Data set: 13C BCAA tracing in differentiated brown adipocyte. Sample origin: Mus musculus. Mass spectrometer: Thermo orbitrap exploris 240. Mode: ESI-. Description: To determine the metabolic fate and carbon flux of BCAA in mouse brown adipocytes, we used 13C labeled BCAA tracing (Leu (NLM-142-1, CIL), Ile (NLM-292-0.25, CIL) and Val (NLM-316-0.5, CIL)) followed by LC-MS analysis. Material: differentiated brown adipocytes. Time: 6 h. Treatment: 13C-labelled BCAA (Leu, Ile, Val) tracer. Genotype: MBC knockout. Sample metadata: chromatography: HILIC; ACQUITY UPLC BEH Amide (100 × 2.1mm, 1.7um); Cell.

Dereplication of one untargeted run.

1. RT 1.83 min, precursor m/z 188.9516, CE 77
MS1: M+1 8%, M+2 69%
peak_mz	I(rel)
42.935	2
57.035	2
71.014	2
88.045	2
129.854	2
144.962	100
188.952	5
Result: Composition C7H3Cl2O2-; not identified further. (p = 0.99).
Peaks:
- m/z 144.962 C6H3Cl2- (loss of CO2)
- m/z 188.952 precursor

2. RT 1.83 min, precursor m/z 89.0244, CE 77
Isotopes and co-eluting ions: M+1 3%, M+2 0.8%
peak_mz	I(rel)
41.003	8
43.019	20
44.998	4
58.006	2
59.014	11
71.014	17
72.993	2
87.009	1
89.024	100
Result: Composition C3H5O3-; not identified further. (p = 1.00).
Peaks:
- m/z 41.003 C2HO- (loss of CH4O2)
- m/z 43.019 C2H3O- (loss of CH2O2)
- m/z 44.998 CHO2- (loss of C2H4O)
- m/z 59.014 C2H3O2- (loss of CH2O)
- m/z 71.014 C3H3O2- (loss of H2O)
- m/z 72.993 C2HO3- (loss of CH4)
- m/z 89.024 precursor

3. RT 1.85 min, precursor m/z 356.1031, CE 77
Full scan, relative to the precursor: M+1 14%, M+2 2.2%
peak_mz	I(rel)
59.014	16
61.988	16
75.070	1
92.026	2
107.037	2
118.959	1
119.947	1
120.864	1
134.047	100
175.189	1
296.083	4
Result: Composition C13H18N5O5S-; not identified further. (p = 0.92).
Peaks:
- m/z 59.014 C2H3O2-
- m/z 134.047 C5H4N5-

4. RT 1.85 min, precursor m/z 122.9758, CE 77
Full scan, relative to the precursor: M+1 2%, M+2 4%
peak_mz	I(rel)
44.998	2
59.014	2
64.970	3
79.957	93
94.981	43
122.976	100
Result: Ion C2H3O4S-, likely [M-H]- of C2H4O4S; structure open. Class: Organic sulfonic acids and derivatives. (p = 1.00).
Chance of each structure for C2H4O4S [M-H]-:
- Sulfoacetaldehyde, O=CCS(=O)(=O)O, p=48%
- oxirane-2-sulfonic acid, O=S(=O)(O)C1CO1, p=4%
- none of these, p=48%
Peaks:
- m/z 94.981 CH3O3S- (loss of CO)
- m/z 122.976 precursor

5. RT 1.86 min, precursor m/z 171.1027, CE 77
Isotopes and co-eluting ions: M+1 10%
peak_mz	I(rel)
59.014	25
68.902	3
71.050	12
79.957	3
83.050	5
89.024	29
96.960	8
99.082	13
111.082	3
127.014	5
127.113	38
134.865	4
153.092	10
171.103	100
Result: Ion C9H15O3-, likely [M-H]- of C9H16O3; structure open. (p = 0.98).
Peaks:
- m/z 59.014 C2H3O2- (loss of C7H12O)
- m/z 71.050 C4H7O- (loss of C5H8O2)
- m/z 83.050 C5H7O- (loss of C4H8O2)
- m/z 89.024 C3H5O3- (loss of C6H10)
- m/z 99.082 C6H11O- (loss of C3H4O2)
- m/z 111.082 C7H11O- (loss of C2H4O2)
- m/z 127.113 C8H15O- (loss of CO2)
- m/z 153.092 C9H13O2- (loss of H2O)
- m/z 171.103 precursor
